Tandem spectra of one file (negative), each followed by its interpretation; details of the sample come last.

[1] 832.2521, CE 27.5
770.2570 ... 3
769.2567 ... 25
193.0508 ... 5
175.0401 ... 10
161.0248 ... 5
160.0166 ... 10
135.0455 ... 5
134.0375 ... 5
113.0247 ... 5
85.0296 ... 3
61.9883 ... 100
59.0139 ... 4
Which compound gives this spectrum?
No confident match or formula.

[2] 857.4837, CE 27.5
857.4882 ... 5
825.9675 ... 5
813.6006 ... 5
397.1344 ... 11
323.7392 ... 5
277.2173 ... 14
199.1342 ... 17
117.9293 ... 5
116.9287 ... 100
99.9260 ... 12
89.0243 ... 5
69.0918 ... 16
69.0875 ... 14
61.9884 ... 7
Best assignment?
No confident match or formula.

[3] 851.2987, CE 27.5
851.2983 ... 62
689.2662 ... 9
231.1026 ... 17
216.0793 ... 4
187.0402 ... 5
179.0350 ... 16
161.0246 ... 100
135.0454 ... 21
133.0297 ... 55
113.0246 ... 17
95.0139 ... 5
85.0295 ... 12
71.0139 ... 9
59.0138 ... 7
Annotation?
Ion C40H51O20-, likely [M-H]- of C40H52O20; structure open. Estimated probability 0.94.
Assigned peaks: m/z 59.0138 C2H3O2- | m/z 71.0139 C3H3O2- | m/z 85.0295 C4H5O2- | m/z 95.0139 C5H3O2- | m/z 113.0246 C5H5O3- | m/z 133.0297 C8H5O2- | m/z 135.0454 C8H7O2- | m/z 161.0246 C9H5O3- | m/z 179.0350 C9H7O4- | m/z 187.0402 C11H7O3- | m/z 231.1026 C14H15O3- | m/z 689.2662 C31H45O17- (loss of C9H6O3) | m/z 851.2983 C40H51O20- precursor

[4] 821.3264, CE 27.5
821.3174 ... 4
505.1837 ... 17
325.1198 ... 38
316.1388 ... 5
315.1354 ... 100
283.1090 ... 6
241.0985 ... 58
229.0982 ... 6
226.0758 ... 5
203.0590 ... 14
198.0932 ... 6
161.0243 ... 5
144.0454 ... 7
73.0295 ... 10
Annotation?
No annotation.

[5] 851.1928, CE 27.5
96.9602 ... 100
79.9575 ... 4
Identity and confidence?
Unassigned.

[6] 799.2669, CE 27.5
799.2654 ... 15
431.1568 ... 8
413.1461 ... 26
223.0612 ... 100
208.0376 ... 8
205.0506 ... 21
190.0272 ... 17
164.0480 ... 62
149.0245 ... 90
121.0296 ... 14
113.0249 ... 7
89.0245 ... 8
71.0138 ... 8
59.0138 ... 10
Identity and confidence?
Ion C36H47O20-, likely [M-H]- of C36H48O20; structure open. Estimated probability 0.99.
Assigned peaks: m/z 59.0138 C2H3O2- | m/z 71.0138 C3H3O2- | m/z 89.0245 C3H5O3- | m/z 113.0249 C5H5O3- | m/z 121.0296 C7H5O2- | m/z 149.0245 C8H5O3- | m/z 164.0480 C9H8O3-• | m/z 190.0272 C10H6O4-• | m/z 205.0506 C11H9O4- | m/z 223.0612 C11H11O5- | m/z 413.1461 C19H25O10- | m/z 431.1568 C19H27O11- | m/z 799.2654 C36H47O20- precursor

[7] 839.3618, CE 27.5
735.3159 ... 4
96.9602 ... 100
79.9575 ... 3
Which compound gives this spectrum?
Unassigned.

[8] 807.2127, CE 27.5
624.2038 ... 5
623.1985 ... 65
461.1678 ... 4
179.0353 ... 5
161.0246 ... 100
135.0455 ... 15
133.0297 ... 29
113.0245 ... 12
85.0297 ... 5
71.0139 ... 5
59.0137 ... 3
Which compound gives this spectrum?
Not annotated.

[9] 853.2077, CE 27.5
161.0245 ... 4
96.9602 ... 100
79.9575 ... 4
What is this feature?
No annotation.

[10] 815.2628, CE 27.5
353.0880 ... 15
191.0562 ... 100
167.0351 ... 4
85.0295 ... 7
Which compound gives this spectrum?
Not annotated.

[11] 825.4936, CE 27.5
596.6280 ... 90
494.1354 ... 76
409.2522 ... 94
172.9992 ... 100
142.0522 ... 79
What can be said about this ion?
No annotation.

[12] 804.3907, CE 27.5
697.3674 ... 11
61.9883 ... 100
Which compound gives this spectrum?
Unassigned.

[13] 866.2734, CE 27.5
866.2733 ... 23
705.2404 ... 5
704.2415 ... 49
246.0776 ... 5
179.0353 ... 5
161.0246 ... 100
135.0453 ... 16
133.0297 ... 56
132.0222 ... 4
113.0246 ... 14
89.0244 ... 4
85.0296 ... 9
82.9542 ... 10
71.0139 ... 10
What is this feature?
Ion formula C39H48NO21-; adduct and structure open. Estimated probability 0.90.
Assigned peaks: m/z 71.0139 C3H3O2- | m/z 85.0296 C4H5O2- | m/z 89.0244 C3H5O3- | m/z 113.0246 C5H5O3- | m/z 133.0297 C8H5O2- | m/z 135.0453 C8H7O2- | m/z 161.0246 C9H5O3- | m/z 179.0353 C9H7O4- | m/z 246.0776 C13H12NO4- | m/z 704.2415 C30H42NO18- (loss of C9H6O3) | m/z 705.2404 C34H41O16- (loss of C5H7NO5) | m/z 866.2733 C39H48NO21- precursor

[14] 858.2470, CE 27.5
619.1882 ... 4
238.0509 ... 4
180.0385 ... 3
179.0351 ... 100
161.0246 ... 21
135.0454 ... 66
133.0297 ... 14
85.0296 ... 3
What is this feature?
No annotation.

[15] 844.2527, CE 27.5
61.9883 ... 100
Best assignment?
Unknown.

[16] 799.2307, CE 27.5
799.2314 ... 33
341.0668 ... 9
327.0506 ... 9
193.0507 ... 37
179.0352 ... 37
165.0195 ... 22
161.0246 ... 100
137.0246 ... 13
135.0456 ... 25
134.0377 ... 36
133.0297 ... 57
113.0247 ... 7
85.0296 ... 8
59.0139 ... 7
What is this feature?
Ion C35H43O21-, likely [M-H]- of C35H44O21; structure open. Estimated probability 0.96.
Assigned peaks: m/z 59.0139 C2H3O2- | m/z 85.0296 C4H5O2- | m/z 113.0247 C5H5O3- | m/z 133.0297 C8H5O2- | m/z 134.0377 C8H6O2-• | m/z 135.0456 C8H7O2- | m/z 137.0246 C7H5O3- | m/z 161.0246 C9H5O3- | m/z 165.0195 C8H5O4- | m/z 179.0352 C9H7O4- | m/z 193.0507 C10H9O4- | m/z 327.0506 C17H11O7- | m/z 341.0668 C18H13O7- | m/z 799.2314 C35H43O21- precursor

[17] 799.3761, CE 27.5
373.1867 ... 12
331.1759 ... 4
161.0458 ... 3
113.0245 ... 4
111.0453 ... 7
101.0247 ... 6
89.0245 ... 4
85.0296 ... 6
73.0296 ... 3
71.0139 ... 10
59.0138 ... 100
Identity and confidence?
Ion C39H59O17-, likely [M+HCOO]- of C38H58O15; structure open. Class: Steroids and steroid derivatives. Estimated probability 0.93.
Assigned peaks: m/z 59.0138 C2H3O2- | m/z 71.0139 C3H3O2- | m/z 85.0296 C4H5O2- | m/z 89.0245 C3H5O3- | m/z 101.0247 C4H5O3- | m/z 111.0453 C6H7O2- | m/z 373.1867 C18H29O8-

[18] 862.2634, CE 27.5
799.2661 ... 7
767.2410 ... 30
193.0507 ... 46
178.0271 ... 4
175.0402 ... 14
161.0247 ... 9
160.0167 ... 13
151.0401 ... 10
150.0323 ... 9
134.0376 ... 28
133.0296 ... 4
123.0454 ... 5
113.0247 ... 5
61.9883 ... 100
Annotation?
No annotation.

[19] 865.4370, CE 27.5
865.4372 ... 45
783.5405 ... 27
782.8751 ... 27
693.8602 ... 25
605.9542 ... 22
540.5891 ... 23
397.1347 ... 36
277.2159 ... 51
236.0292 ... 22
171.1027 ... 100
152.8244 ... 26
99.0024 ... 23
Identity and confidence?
Unassigned.

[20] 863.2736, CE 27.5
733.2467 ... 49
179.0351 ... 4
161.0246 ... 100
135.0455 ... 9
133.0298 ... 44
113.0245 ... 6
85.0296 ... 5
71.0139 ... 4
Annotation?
Not annotated.

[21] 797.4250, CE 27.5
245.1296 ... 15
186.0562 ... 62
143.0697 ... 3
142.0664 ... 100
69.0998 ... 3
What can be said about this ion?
No annotation.

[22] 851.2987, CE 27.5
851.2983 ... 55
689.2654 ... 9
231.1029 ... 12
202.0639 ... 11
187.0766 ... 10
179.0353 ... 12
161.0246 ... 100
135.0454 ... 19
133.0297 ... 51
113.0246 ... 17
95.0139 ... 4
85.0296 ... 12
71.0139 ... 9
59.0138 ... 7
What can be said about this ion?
Ion C40H51O20-, likely [M-H]- of C40H52O20; structure open. Estimated probability 0.94.
Assigned peaks: m/z 59.0138 C2H3O2- | m/z 71.0139 C3H3O2- | m/z 85.0296 C4H5O2- | m/z 113.0246 C5H5O3- | m/z 133.0297 C8H5O2- | m/z 135.0454 C8H7O2- | m/z 161.0246 C9H5O3- | m/z 179.0353 C9H7O4- | m/z 187.0766 C12H11O2- | m/z 202.0639 C12H10O3-• | m/z 231.1029 C14H15O3- | m/z 689.2654 C31H45O17- (loss of C9H6O3) | m/z 851.2983 C40H51O20- precursor

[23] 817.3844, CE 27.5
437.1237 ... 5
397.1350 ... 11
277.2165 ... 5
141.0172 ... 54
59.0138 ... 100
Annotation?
Unassigned.

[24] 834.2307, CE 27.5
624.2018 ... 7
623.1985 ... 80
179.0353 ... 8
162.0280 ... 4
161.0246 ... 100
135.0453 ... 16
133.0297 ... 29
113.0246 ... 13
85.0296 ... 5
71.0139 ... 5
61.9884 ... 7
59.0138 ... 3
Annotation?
Unassigned.

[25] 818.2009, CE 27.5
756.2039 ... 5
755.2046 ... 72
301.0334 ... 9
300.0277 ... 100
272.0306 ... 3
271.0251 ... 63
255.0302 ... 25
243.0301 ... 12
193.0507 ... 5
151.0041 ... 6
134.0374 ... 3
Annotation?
No confident match or formula.

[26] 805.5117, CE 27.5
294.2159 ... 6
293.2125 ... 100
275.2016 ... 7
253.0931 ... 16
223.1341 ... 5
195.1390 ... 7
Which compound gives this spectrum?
No annotation.

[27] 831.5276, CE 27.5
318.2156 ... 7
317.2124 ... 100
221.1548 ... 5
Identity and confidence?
Unassigned.

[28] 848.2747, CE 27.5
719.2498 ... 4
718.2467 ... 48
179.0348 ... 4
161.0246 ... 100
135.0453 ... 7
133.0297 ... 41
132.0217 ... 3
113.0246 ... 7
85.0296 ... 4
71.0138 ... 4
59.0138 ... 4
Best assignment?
No annotation.

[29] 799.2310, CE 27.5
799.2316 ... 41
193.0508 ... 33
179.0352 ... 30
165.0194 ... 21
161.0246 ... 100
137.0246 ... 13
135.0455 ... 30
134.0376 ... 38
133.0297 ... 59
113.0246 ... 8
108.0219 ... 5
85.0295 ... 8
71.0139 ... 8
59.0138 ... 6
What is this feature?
Ion C35H43O21-, likely [M-H]- of C35H44O21; structure open. Estimated probability 0.96.
Assigned peaks: m/z 59.0138 C2H3O2- | m/z 71.0139 C3H3O2- | m/z 85.0295 C4H5O2- | m/z 113.0246 C5H5O3- | m/z 133.0297 C8H5O2- | m/z 134.0376 C8H6O2-• | m/z 135.0455 C8H7O2- | m/z 137.0246 C7H5O3- | m/z 161.0246 C9H5O3- | m/z 165.0194 C8H5O4- | m/z 179.0352 C9H7O4- | m/z 193.0508 C10H9O4- | m/z 799.2316 C35H43O21- precursor

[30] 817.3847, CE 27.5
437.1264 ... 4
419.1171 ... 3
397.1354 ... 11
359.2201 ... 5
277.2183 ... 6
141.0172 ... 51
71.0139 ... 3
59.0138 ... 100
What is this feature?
Unassigned.

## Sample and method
Species named by the depositors: Leonurus japonicus
Instrument: Q Exactive
Title: Reference metabolome of Leonurus japonicus, several tissues, redundant spectra removed
